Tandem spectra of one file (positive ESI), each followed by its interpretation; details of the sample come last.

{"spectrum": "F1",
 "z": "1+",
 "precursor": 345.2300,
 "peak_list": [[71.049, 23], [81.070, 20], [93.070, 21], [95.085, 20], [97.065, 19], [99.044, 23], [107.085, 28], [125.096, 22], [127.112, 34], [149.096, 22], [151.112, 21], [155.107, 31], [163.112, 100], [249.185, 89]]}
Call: Ion formula C18H33O6+; adduct and structure open. RT = 2.8 min.
Annotated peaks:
- 249.185 C16H25O2+ loss of C2H8O4
- 163.112 C11H15O+
- 155.107 C9H15O2+
- 151.112 C10H15O+
- 149.096 C10H13O+
- 127.112 C8H15O+
- 107.085 C8H11+
- 99.044 C5H7O2+
- 97.065 C6H9O+
- 95.085 C7H11+
- 93.070 C7H9+
- 81.070 C6H9+
- 71.049 C4H7O+

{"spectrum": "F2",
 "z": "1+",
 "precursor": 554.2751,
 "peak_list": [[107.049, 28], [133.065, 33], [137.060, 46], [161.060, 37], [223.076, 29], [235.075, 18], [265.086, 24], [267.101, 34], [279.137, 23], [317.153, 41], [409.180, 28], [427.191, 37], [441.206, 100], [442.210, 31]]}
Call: Ion C31H40NO8+, likely [M+NH4]+ of C31H36O8; structure open. RT = 3.4 min.
Annotated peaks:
- 441.206 C29H29O4+
- 427.191 C28H27O4+
- 409.180 C28H25O3+
- 317.153 C22H21O2+
- 279.137 C19H19O2+
- 267.101 C17H15O3+
- 265.086 C17H13O3+
- 235.075 C16H11O2+
- 223.076 C15H11O2+
- 161.060 C10H9O2+
- 137.060 C8H9O2+
- 133.065 C9H9O+
- 107.049 C7H7O+

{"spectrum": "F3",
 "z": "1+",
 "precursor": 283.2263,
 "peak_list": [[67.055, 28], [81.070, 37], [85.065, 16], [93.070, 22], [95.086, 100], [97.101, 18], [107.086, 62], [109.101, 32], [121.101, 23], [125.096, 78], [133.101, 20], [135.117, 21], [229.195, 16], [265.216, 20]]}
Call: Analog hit: FA 18:2;O | [M+H]+ | delta -14.0157 | -CH2. 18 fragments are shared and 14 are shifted. Likely C17H30O3, observed as [M+H]+. The link is tentative. RT = 3.3 min.
Annotated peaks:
- 265.216 C17H29O2+ loss of H2O
- 229.195 C17H25+ loss of 3 H2O
- 135.117 C10H15+
- 133.101 C10H13+
- 109.101 C8H13+
- 107.086 C8H11+
- 97.101 C7H13+
- 95.086 C7H11+
- 93.070 C7H9+
- 85.065 C5H9O+
- 81.070 C6H9+
- 67.055 C5H7+

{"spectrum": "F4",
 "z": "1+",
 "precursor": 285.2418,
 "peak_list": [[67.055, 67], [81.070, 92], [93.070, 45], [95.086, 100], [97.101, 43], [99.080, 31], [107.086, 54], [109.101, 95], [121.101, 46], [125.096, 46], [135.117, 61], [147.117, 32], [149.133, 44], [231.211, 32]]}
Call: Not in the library, but it fragments like FA 18:2;O offset by -12.0000 = -C. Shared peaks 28, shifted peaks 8. Likely C17H32O3, observed as [M+H]+. The link is tentative. RT = 3.2 min.
Annotated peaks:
- 231.211 C17H27+ loss of 3 H2O
- 149.133 C11H17+
- 147.117 C11H15+
- 135.117 C10H15+
- 109.101 C8H13+
- 107.086 C8H11+
- 99.080 C6H11O+
- 97.101 C7H13+
- 95.086 C7H11+
- 93.070 C7H9+
- 81.070 C6H9+
- 67.055 C5H7+

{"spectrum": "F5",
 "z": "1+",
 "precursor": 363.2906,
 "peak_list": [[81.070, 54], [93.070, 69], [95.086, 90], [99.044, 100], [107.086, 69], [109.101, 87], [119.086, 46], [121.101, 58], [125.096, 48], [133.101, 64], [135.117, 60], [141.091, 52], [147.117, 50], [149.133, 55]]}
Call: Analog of 14-(hydroxymethyl)-5,9-dimethyltetracyclo[11.2.1.0,.0,]hexadecan-5-ol (CC1(O)CCCC2(C)C1CCC13CC(CO)C(CCC12)C3); mass difference +70.0419, +C4H6O. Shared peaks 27, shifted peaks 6. That gives C23H38O3 ([M+H]+). The formula is firmer than the structure. RT = 3.2 min.
Annotated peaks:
- 147.117 C11H15+
- 141.091 C8H13O2+
- 135.117 C10H15+
- 133.101 C10H13+
- 119.086 C9H11+
- 109.101 C8H13+
- 107.086 C8H11+
- 95.086 C7H11+
- 93.070 C7H9+
- 81.070 C6H9+

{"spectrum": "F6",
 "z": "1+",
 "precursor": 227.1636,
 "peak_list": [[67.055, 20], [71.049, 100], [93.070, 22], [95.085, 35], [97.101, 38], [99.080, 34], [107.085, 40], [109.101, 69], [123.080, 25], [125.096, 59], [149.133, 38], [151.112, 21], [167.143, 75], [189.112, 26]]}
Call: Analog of Jasmonic acid (CCC=CCC1C(=O)CCC1CC(=O)O); mass difference +16.0313, +CH4. (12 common, 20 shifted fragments) So [M+H]+ of C13H22O3. Treat the relationship as a lead only. RT = 3.0 min.
Annotated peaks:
- 167.143 C11H19O+ loss of C2H4O2
- 151.112 C10H15O+ loss of C3H8O2
- 149.133 C11H17+ loss of C2H6O3
- 109.101 C8H13+
- 107.085 C8H11+
- 99.080 C6H11O+
- 97.101 C7H13+
- 95.085 C7H11+
- 93.070 C7H9+
- 71.049 C4H7O+
- 67.055 C5H7+

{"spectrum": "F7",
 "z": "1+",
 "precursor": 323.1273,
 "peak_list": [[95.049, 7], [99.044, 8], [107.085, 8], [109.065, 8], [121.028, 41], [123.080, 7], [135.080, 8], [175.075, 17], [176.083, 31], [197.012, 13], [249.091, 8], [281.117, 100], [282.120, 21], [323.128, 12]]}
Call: Ion formula C20H19O4+; adduct and structure open. RT = 2.9 min.
Annotated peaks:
- 323.128 C20H19O4+ (precursor)
- 281.117 C18H17O3+ loss of C2H2O
- 249.091 C17H13O2+ loss of C3H6O2
- 175.075 C11H11O2+
- 135.080 C9H11O+
- 121.028 C7H5O2+
- 109.065 C7H9O+
- 107.085 C8H11+
- 99.044 C5H7O2+
- 95.049 C6H7O+

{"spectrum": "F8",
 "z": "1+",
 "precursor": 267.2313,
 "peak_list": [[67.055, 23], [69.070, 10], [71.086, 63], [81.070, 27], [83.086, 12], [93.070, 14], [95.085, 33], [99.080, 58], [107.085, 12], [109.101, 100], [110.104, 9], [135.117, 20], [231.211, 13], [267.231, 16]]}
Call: Ion formula C17H31O2+; adduct and structure open. RT = 3.7 min.
Annotated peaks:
- 267.231 C17H31O2+ (precursor)
- 231.211 C17H27+ loss of 2 H2O
- 135.117 C10H15+
- 109.101 C8H13+
- 107.085 C8H11+
- 99.080 C6H11O+
- 95.085 C7H11+
- 93.070 C7H9+
- 83.086 C6H11+
- 81.070 C6H9+
- 71.086 C5H11+
- 69.070 C5H9+
- 67.055 C5H7+

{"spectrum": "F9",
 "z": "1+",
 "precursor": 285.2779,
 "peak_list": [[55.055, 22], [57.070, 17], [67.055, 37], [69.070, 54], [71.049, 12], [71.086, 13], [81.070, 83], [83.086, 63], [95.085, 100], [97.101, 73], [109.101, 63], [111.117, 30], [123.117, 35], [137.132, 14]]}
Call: Ion formula C18H37O2+; adduct and structure open. RT = 3.6 min.
Annotated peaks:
- 137.132 C10H17+
- 123.117 C9H15+
- 111.117 C8H15+
- 109.101 C8H13+
- 97.101 C7H13+
- 95.085 C7H11+
- 83.086 C6H11+
- 81.070 C6H9+
- 71.086 C5H11+
- 71.049 C4H7O+
- 69.070 C5H9+
- 67.055 C5H7+
- 57.070 C4H9+
- 55.055 C4H7+

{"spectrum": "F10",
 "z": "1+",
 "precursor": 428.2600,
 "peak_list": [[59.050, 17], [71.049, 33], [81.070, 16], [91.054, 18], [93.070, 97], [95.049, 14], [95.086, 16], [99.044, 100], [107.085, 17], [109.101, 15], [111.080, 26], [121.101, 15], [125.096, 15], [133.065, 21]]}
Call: Ion formula C20H39NNaO7+; adduct and structure open. This ion alone may not settle the call. RT = 3.8 min.
Annotated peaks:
- 133.065 C9H9O+
- 111.080 C7H11O+
- 109.101 C8H13+
- 107.085 C8H11+
- 99.044 C5H7O2+
- 95.086 C7H11+
- 95.049 C6H7O+
- 93.070 C7H9+
- 91.054 C7H7+
- 81.070 C6H9+
- 71.049 C4H7O+
- 59.050 C3H7O+

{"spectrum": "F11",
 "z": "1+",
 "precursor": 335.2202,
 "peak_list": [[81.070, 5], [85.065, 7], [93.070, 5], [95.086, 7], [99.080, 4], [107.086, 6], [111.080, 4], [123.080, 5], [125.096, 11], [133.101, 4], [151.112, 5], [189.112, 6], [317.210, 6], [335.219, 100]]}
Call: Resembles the [M+H-H2O]+ spectrum of FA 18:3;O2 (m/z 293.2111); the precursor differs by +C2H2O. 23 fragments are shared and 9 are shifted. Ion formula C20H31O4+. The formula is firmer than the structure. RT = 3.5 min.
Annotated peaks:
- 335.219 C20H31O4+ (precursor)
- 317.210 C20H29O3+ loss of H2O
- 151.112 C10H15O+
- 133.101 C10H13+
- 111.080 C7H11O+
- 107.086 C8H11+
- 95.086 C7H11+
- 93.070 C7H9+
- 85.065 C5H9O+
- 81.070 C6H9+

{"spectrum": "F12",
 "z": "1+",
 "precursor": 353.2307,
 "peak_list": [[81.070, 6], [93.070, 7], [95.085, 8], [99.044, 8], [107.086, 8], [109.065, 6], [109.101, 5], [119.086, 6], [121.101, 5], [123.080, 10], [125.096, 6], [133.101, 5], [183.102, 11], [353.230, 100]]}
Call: Ion formula C20H33O5+; adduct and structure open. RT = 3.1 min.
Annotated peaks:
- 353.230 C20H33O5+ (precursor)
- 183.102 C10H15O3+
- 133.101 C10H13+
- 119.086 C9H11+
- 109.101 C8H13+
- 109.065 C7H9O+
- 107.086 C8H11+
- 99.044 C5H7O2+
- 95.085 C7H11+
- 93.070 C7H9+
- 81.070 C6H9+

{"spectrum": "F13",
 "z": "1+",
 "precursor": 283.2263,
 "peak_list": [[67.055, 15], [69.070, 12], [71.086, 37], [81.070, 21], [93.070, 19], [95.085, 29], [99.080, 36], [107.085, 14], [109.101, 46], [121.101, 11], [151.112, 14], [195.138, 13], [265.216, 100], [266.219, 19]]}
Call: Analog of FA 18:3;O; mass difference -12.0000, -C. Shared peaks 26, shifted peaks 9. That gives C17H30O3 ([M+H]+). The formula is firmer than the structure. RT = 3.9 min.
Annotated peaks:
- 265.216 C17H29O2+ loss of H2O
- 151.112 C10H15O+
- 109.101 C8H13+
- 107.085 C8H11+
- 99.080 C6H11O+
- 95.085 C7H11+
- 93.070 C7H9+
- 81.070 C6H9+
- 71.086 C5H11+
- 69.070 C5H9+
- 67.055 C5H7+

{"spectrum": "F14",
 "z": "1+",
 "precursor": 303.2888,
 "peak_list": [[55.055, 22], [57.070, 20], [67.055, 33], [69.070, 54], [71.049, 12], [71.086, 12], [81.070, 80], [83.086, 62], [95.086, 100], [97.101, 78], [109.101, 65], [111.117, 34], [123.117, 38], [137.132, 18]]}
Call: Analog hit: 9,10-Dihydroxystearic acid | CCCCCCCCC(O)C(O)CCCCCCCC(=O)O | [M+H-H2O]+ | delta +4.0313 | +H4. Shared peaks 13, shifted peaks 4. That gives C18H39O3+. Reads as four more hydrogens. The scaffold is a hypothesis. RT = 3.6 min.
Annotated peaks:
- 137.132 C10H17+
- 123.117 C9H15+
- 111.117 C8H15+
- 109.101 C8H13+
- 97.101 C7H13+
- 95.086 C7H11+
- 83.086 C6H11+
- 81.070 C6H9+
- 71.086 C5H11+
- 69.070 C5H9+
- 67.055 C5H7+
- 57.070 C4H9+
- 55.055 C4H7+

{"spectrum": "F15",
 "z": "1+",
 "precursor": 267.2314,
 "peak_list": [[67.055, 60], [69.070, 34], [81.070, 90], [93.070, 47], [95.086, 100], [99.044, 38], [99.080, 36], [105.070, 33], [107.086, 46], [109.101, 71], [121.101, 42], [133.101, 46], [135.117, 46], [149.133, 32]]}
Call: Ion formula C17H31O2+; adduct and structure open. RT = 3.2 min.
Annotated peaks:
- 149.133 C11H17+
- 135.117 C10H15+
- 133.101 C10H13+
- 109.101 C8H13+
- 107.086 C8H11+
- 105.070 C8H9+
- 99.080 C6H11O+
- 99.044 C5H7O2+
- 95.086 C7H11+
- 93.070 C7H9+
- 81.070 C6H9+
- 69.070 C5H9+
- 67.055 C5H7+

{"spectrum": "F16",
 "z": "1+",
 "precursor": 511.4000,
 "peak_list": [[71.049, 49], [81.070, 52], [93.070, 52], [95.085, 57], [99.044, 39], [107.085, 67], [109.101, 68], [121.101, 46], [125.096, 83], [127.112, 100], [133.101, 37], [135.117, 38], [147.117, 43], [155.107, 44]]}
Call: Ion formula C30H55O6+; adduct and structure open. Likely class: Prenol lipids. RT = 4.0 min.
Annotated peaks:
- 155.107 C9H15O2+
- 147.117 C11H15+
- 135.117 C10H15+
- 133.101 C10H13+
- 127.112 C8H15O+
- 109.101 C8H13+
- 107.085 C8H11+
- 99.044 C5H7O2+
- 95.085 C7H11+
- 93.070 C7H9+
- 81.070 C6H9+
- 71.049 C4H7O+

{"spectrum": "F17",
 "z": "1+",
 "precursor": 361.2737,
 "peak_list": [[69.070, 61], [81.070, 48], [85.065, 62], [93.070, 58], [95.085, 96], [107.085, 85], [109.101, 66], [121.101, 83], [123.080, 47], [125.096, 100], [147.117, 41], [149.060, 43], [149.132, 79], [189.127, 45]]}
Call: Ion formula C23H37O3+; adduct and structure open. RT = 3.9 min.
Annotated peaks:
- 189.127 C13H17O+
- 149.132 C11H17+
- 149.060 C9H9O2+
- 147.117 C11H15+
- 109.101 C8H13+
- 107.085 C8H11+
- 95.085 C7H11+
- 93.070 C7H9+
- 85.065 C5H9O+
- 81.070 C6H9+
- 69.070 C5H9+

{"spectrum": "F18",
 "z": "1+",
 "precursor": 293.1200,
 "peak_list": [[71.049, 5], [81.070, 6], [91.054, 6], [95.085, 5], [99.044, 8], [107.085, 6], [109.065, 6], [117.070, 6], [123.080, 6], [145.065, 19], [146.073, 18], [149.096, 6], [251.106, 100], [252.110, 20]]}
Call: Ion formula C19H17O3+; adduct and structure open. RT = 2.9 min.
Annotated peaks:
- 251.106 C17H15O2+ loss of C2H2O
- 145.065 C10H9O+
- 117.070 C9H9+
- 109.065 C7H9O+
- 107.085 C8H11+
- 99.044 C5H7O2+
- 95.085 C7H11+
- 91.054 C7H7+
- 81.070 C6H9+
- 71.049 C4H7O+

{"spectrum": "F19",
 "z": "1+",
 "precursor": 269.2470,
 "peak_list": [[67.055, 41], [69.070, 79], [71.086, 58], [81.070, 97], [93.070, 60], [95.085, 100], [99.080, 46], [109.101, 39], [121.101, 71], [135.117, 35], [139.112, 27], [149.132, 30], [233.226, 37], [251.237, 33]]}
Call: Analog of FA 18:1; mass difference -14.0157, -CH2. (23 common, 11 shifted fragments) Likely C17H32O2, observed as [M+H]+. Most simply one CH2 fewer (demethylated form or lower homolog), position undetermined. The link is tentative. RT = 3.6 min.
Annotated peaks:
- 251.237 C17H31O+ loss of H2O
- 233.226 C17H29+ loss of 2 H2O
- 139.112 C9H15O+
- 135.117 C10H15+
- 109.101 C8H13+
- 99.080 C6H11O+
- 95.085 C7H11+
- 93.070 C7H9+
- 81.070 C6H9+
- 71.086 C5H11+
- 69.070 C5H9+
- 67.055 C5H7+

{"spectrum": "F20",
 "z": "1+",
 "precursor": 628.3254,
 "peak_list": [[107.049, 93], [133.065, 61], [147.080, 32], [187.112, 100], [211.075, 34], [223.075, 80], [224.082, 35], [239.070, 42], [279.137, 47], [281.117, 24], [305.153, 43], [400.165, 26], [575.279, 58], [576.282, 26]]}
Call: Ion C38H46NO7+, likely [M+NH4]+ of C38H42O7; structure open. RT = 3.9 min.
Ranked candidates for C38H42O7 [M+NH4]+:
- Oc1ccc(C=CC(C(O)CCCc2ccc(O)cc2)C2C(O)CC(CCc3ccc(O)cc3)OC2c2ccc(O)cc2)cc1 11%
- none of these 89%
Annotated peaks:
- 575.279 C38H39O5+ loss of 2 H2O + NH3
- 305.153 C21H21O2+
- 281.117 C18H17O3+
- 279.137 C19H19O2+
- 239.070 C15H11O3+
- 223.075 C15H11O2+
- 211.075 C14H11O2+
- 187.112 C13H15O+
- 147.080 C10H11O+
- 133.065 C9H9O+
- 107.049 C7H7O+

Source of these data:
Organism: Homo sapiens
Mass spectrometer: Q Exactive
Study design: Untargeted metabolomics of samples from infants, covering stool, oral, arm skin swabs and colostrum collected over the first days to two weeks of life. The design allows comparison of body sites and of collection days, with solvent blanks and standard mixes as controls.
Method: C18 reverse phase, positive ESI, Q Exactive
Material: oral cavity swab
Extract: ethanol-water (9:1)
Time: day 8
MassIVE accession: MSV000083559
